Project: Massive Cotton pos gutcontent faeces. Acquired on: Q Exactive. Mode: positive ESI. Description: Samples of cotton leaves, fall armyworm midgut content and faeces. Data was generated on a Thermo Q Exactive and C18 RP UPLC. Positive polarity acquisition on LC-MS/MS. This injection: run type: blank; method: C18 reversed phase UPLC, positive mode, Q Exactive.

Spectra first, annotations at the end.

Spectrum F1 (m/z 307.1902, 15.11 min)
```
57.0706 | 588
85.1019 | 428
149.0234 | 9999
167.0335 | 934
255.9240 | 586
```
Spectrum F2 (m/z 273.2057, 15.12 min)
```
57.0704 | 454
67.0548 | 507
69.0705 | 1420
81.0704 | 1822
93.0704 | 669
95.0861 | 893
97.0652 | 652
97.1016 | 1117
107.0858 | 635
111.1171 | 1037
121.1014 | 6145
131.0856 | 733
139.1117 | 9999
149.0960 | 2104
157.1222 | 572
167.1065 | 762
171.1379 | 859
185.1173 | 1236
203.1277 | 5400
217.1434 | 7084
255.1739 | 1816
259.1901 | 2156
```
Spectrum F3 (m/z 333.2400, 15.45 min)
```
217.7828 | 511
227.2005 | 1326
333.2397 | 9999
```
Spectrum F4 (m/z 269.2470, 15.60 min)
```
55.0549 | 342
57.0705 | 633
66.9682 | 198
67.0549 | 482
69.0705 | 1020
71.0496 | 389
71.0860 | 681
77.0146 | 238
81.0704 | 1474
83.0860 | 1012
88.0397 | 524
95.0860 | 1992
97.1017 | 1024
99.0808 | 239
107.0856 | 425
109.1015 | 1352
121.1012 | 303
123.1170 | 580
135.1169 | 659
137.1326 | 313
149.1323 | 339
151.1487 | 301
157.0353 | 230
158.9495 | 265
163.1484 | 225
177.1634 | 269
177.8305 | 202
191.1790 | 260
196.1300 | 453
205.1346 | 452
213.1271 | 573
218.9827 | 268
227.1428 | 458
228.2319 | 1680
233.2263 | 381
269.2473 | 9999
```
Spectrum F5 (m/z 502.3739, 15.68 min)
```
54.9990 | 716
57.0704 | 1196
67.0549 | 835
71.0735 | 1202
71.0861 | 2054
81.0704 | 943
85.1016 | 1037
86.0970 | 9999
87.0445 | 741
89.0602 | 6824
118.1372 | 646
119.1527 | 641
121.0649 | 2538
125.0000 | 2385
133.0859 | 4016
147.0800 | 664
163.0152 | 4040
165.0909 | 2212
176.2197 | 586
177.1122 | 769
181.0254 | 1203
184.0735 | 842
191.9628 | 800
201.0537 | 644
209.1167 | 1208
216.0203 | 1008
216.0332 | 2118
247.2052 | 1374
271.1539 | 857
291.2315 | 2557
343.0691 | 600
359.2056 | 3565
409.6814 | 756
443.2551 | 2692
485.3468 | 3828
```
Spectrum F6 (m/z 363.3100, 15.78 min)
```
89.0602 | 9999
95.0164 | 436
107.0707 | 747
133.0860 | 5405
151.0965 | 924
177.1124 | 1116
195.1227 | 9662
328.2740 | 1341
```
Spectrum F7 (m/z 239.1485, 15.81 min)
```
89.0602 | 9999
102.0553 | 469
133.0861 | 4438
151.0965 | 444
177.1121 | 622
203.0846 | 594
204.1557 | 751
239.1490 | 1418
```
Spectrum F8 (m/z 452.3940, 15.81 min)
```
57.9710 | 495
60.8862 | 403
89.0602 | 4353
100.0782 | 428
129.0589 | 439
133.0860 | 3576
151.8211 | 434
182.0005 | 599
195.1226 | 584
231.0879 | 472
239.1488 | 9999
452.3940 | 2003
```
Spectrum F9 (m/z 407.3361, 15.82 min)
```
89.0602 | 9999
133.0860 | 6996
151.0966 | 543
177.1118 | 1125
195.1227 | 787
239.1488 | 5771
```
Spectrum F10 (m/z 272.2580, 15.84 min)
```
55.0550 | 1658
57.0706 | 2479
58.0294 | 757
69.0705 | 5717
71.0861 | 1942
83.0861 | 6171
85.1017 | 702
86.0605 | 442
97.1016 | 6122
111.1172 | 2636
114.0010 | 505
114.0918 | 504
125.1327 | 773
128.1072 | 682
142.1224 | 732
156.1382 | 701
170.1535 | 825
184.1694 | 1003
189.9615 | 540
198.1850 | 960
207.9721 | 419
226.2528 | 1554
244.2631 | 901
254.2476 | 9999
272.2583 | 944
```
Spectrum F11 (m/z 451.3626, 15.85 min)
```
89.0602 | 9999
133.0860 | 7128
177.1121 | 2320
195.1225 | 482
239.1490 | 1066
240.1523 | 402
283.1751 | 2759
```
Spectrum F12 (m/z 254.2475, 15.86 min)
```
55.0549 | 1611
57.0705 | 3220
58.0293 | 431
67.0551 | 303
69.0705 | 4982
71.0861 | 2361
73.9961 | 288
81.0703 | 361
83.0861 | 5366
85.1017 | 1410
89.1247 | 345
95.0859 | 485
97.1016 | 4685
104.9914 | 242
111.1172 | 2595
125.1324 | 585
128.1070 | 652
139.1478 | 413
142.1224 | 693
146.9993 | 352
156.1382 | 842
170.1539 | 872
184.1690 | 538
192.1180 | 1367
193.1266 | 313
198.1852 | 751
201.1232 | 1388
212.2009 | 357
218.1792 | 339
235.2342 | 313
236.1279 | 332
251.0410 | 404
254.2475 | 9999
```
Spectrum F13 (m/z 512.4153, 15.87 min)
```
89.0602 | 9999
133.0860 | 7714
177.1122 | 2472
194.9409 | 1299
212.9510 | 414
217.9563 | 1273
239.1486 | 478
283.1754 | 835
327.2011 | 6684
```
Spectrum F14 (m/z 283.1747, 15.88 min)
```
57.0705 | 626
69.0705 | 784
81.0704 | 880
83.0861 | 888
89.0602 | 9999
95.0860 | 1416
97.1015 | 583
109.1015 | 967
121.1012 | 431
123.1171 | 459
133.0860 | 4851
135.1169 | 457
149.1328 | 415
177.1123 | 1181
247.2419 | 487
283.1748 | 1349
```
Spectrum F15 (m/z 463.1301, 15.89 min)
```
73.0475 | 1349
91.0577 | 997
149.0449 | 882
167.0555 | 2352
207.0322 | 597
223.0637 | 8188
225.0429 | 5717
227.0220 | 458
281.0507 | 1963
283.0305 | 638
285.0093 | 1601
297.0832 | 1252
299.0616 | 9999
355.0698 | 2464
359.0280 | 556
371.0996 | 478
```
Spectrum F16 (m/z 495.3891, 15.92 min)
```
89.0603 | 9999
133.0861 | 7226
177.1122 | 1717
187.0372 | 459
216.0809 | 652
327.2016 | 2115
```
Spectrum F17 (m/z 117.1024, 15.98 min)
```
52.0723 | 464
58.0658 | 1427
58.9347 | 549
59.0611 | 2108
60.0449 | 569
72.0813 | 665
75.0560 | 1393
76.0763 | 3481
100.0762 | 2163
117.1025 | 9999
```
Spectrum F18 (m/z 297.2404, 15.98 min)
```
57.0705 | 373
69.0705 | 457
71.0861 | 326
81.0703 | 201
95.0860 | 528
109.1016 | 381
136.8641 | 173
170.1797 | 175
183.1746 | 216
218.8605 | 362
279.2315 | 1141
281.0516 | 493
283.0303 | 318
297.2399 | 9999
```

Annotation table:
F1 (307.1902): Ion C18H27O4+, likely [M+H]+ of C18H26O4; structure open. Class: Benzene and substituted derivatives.
Structure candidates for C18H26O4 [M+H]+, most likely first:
- Monoisodecyl phthalate, CC(C)CCCCCCCOC(=O)c1ccccc1C(=O)O 0.11
- not listed 0.89
Peaks:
- 57.0706 C4H9+
- 85.1019 C6H13+
- 149.0234 C8H5O3+ (C10H22O lost)
- 167.0335 C8H7O4+ (C10H20 lost)
F2 (273.2057): Ion C15H29O4+, likely [M+H]+ of C15H28O4; structure open.
Structure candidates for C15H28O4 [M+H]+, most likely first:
- 10-O-butyl 1-O-methyl decanedioate, CCCCOC(=O)CCCCCCCCC(=O)OC 0.48
- not listed 0.52
Peaks:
- 57.0704 C4H9+
- 67.0548 C5H7+
- 69.0705 C5H9+
- 81.0704 C6H9+ (C9H20O4 lost)
- 93.0704 C7H9+ (C8H20O4 lost)
- 95.0861 C7H11+ (C8H18O4 lost)
- 97.0652 C6H9O+ (C9H20O3 lost)
- 97.1016 C7H13+ (C8H16O4 lost)
- 107.0858 C8H11+ (C7H18O4 lost)
- 111.1171 C8H15+ (C7H14O4 lost)
- 121.1014 C9H13+ (C6H16O4 lost)
- 131.0856 C10H11+ (C5H18O4 lost)
- 139.1117 C9H15O+ (C6H14O3 lost)
- 149.0960 C10H13O+ (C5H16O3 lost)
- 157.1222 C9H17O2+ (C6H12O2 lost)
- 171.1379 C10H19O2+ (C5H10O2 lost)
- 185.1173 C10H17O3+ (C5H12O lost)
- 203.1277 C10H19O4+ (C5H10 lost)
- 217.1434 C11H21O4+ (C4H8 lost)
- 259.1901 C14H27O4+ (CH2 lost)
F3 (333.2400): The ion is C19H34NaO3+. This ion alone may not settle the call.
Peaks:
- 227.2005 C14H27O2+ (C5H7NaO lost)
- 333.2397 C19H34NaO3+ precursor
F4 (269.2470): The ion is C17H33O2+.
Peaks:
- 55.0549 C4H7+
- 57.0705 C4H9+
- 67.0549 C5H7+
- 69.0705 C5H9+
- 71.0496 C4H7O+ (C13H26O lost)
- 71.0860 C5H11+ (C12H22O2 lost)
- 81.0704 C6H9+ (C11H24O2 lost)
- 83.0860 C6H11+ (C11H22O2 lost)
- 95.0860 C7H11+ (C10H22O2 lost)
- 97.1017 C7H13+ (C10H20O2 lost)
- 99.0808 C6H11O+ (C11H22O lost)
- 107.0856 C8H11+ (C9H22O2 lost)
- 109.1015 C8H13+ (C9H20O2 lost)
- 121.1012 C9H13+ (C8H20O2 lost)
- 123.1170 C9H15+ (C8H18O2 lost)
- 135.1169 C10H15+ (C7H18O2 lost)
- 137.1326 C10H17+ (C7H16O2 lost)
- 151.1487 C11H19+ (C6H14O2 lost)
- 233.2263 C17H29+ (2 H2O lost)
- 269.2473 C17H33O2+ precursor
F5 (502.3739): The ion is C27H52NO7+.
Peaks:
- 57.0704 C4H9+
- 67.0549 C5H7+
- 71.0861 C5H11+
- 81.0704 C6H9+
- 85.1016 C6H13+
- 87.0445 C4H7O2+
- 121.0649 C8H9O+
- 147.0800 C10H11O+
- 165.0909 C10H13O2+
- 271.1539 C14H23O5+
- 485.3468 C27H49O7+ (NH3 lost)
F6 (363.3100): Ion C20H43O5+, likely [M+H]+ of C20H42O5; structure open.
Structure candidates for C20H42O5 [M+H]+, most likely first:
- 3,6,9,12-Tetraoxatetracosan-1-ol, CCCCCCCCCCCCOCCOCCOCCOCCO 0.30
- 2-[2-[2-(2-dodecan-2-yloxyethoxy)ethoxy]ethoxy]ethanol, CCCCCCCCCCC(C)OCCOCCOCCOCCO 0.08
- not listed 0.62
Peaks:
- 107.0707 C4H11O3+
- 151.0965 C6H15O4+
- 195.1227 C8H19O5+ (C12H24 lost)
F7 (239.1485): The ion is C10H23O6+. Possibly formed in the source.
Peaks:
- 89.0602 C4H9O2+ (C6H14O4 lost)
- 133.0861 C6H13O3+ (C4H10O3 lost)
- 151.0965 C6H15O4+ (C4H8O2 lost)
- 177.1121 C8H17O4+ (C2H6O2 lost)
- 239.1490 C10H23O6+ precursor
F8 (452.3940): Ion C24H54NO6+, likely [M+NH4]+ of C24H50O6; structure open. Class: Organooxygen compounds.
Structure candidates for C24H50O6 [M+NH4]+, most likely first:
- CCCCCCCCCCCCCCOCCOCCOCCOCCOCCO 0.56
- not listed 0.44
Peaks:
- 195.1226 C8H19O5+
- 239.1488 C10H23O6+
- 452.3940 C24H54NO6+ precursor
F9 (407.3361): Laureth-5, C22H46O6, [M+H]+, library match (level 2). SMILES CCCCCCCCCCCCOCCOCCOCCOCCOCCO Branching and double-bond position are not determined by this spectrum.
Peaks:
- 151.0966 C6H15O4+
- 195.1227 C8H19O5+
- 239.1488 C10H23O6+ (C12H24 lost)
F10 (272.2580): Ion C16H34NO2+, likely [M+H]+ of C16H33NO2; structure open.
Peaks:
- 55.0550 C4H7+
- 57.0706 C4H9+
- 58.0294 C2H4NO+
- 69.0705 C5H9+
- 71.0861 C5H11+
- 83.0861 C6H11+ (C10H23NO2 lost)
- 85.1017 C6H13+ (C10H21NO2 lost)
- 86.0605 C4H8NO+ (C12H26O lost)
- 97.1016 C7H13+ (C9H21NO2 lost)
- 111.1172 C8H15+ (C8H19NO2 lost)
- 114.0918 C6H12NO+ (C10H22O lost)
- 125.1327 C9H17+ (C7H17NO2 lost)
- 128.1072 C7H14NO+ (C9H20O lost)
- 142.1224 C8H16NO+ (C8H18O lost)
- 156.1382 C9H18NO+ (C7H16O lost)
- 170.1535 C10H20NO+ (C6H14O lost)
- 184.1694 C11H22NO+ (C5H12O lost)
- 198.1850 C12H24NO+ (C4H10O lost)
- 226.2528 C15H32N+ (CH2O2 lost)
- 254.2476 C16H32NO+ (H2O lost)
- 272.2583 C16H34NO2+ precursor
F11 (451.3626): Ion C24H51O7+, likely [M+H]+ of C24H50O7; structure open. Class: Organooxygen compounds.
Structure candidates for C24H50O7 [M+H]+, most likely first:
- Hexaethylene glycol monododecyl ether, CCCCCCCCCCCCOCCOCCOCCOCCOCCOCCO 0.28
- CCCCCCCCCCC(C)OCCOCCOCCOCCOCCOCCO (in silico) 0.06
- not listed 0.66
Peaks:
- 195.1225 C8H19O5+
- 239.1490 C10H23O6+
- 283.1751 C12H27O7+ (C12H24 lost)
F12 (254.2475): The ion is C16H32NO+. Possibly an in-source product of F10.
Peaks:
- 55.0549 C4H7+ (C12H25NO lost)
- 57.0705 C4H9+ (C12H23NO lost)
- 58.0293 C2H4NO+ (C14H28 lost)
- 67.0551 C5H7+ (C11H25NO lost)
- 69.0705 C5H9+ (C11H23NO lost)
- 71.0861 C5H11+ (C11H21NO lost)
- 81.0703 C6H9+ (C10H23NO lost)
- 83.0861 C6H11+ (C10H21NO lost)
- 85.1017 C6H13+ (C10H19NO lost)
- 95.0859 C7H11+ (C9H21NO lost)
- 97.1016 C7H13+ (C9H19NO lost)
- 111.1172 C8H15+ (C8H17NO lost)
- 125.1324 C9H17+ (C7H15NO lost)
- 128.1070 C7H14NO+ (C9H18 lost)
- 139.1478 C10H19+ (C6H13NO lost)
- 142.1224 C8H16NO+ (C8H16 lost)
- 156.1382 C9H18NO+ (C7H14 lost)
- 170.1539 C10H20NO+ (C6H12 lost)
- 198.1852 C12H24NO+ (C4H8 lost)
- 212.2009 C13H26NO+ (C3H6 lost)
- 254.2475 C16H32NO+ precursor
F13 (512.4153): Ion C26H58NO8+, likely [M+NH4]+ of C26H54O8; structure open. Class: Organooxygen compounds.
Structure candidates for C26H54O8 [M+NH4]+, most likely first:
- Dodecylheptaglycol, CCCCCCCCCCCCOCCOCCOCCOCCOCCOCCOCCO 0.30
- CCCCCCCCCCC(C)OCCOCCOCCOCCOCCOCCOCCO (in silico) 0.05
- not listed 0.65
Peaks:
- 89.0602 C4H9O2+
- 133.0860 C6H13O3+
- 177.1122 C8H17O4+
- 283.1754 C12H27O7+
- 327.2011 C14H31O8+ (C12H27N lost)
F14 (283.1747): Level 3: C12H26O7 | [M+H]+ | Hexaethylene glycol or isomer | OCCOCCOCCOCCOCCOCCO. Class: Organic oxygen compounds / Organooxygen compounds. May be an in-source fragment of F11.
Peaks:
- 89.0602 C4H9O2+ (C8H18O5 lost)
- 133.0860 C6H13O3+ (C6H14O4 lost)
- 177.1123 C8H17O4+ (C4H10O3 lost)
- 283.1748 C12H27O7+ precursor
F15 (463.1301): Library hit: CC1CN(c2ccc(OC(F)(F)F)cc2)CC(C)N1S(=O)(=O)c1cccc2c1CC(C(=O)O)C2; C23H25F3N2O5S; [M+H-2H2O]+.
Peaks:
- 91.0577 C4H11S+
- 281.0507 C16H11NO2S+•
- 299.0616 C16H13NO3S+•
- 355.0698 C19H10F3N2O2+ (C4H12OS lost)
F16 (495.3891): Ion C26H55O8+, likely [M+H]+ of C26H54O8; structure open.
Structure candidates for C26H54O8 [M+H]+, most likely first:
- Dodecylheptaglycol, CCCCCCCCCCCCOCCOCCOCCOCCOCCOCCOCCO 0.45
- CCCCCCCC(CCCC)OCCOCCOCCOCCOCCOCCOCCO 0.04
- CCCCCCCCCCC(C)OCCOCCOCCOCCOCCOCCOCCO (in silico) 0.03
- not listed 0.48
Peaks:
- 89.0603 C4H9O2+
- 133.0861 C6H13O3+
- 177.1122 C8H17O4+
- 327.2016 C14H31O8+ (C12H24 lost)
F17 (117.1024): The ion is C5H13N2O+.
Peaks:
- 58.0658 C3H8N+ (C2H5NO lost)
- 59.0611 C2H7N2+ (C3H6O lost)
- 60.0449 C2H6NO+ (C3H7N lost)
- 72.0813 C4H10N+ (CH3NO lost)
- 75.0560 C2H7N2O+ (C3H6 lost)
- 76.0763 C3H10NO+ (C2H3N lost)
- 100.0762 C5H10NO+ (NH3 lost)
- 117.1025 C5H13N2O+ precursor
F18 (297.2404): Ion C16H34NaO3+, likely [M+Na]+ of C16H34O3; structure open. This ion alone may not settle the call.
Peaks:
- 57.0705 C4H9+
- 69.0705 C5H9+
- 71.0861 C5H11+
- 81.0703 C6H9+
- 95.0860 C7H11+
- 109.1016 C8H13+ (C8H21NaO3 lost)
- 183.1746 C12H23O+ (C4H11NaO2 lost)
- 279.2315 C16H32NaO2+ (H2O lost)
- 297.2399 C16H34NaO3+ precursor
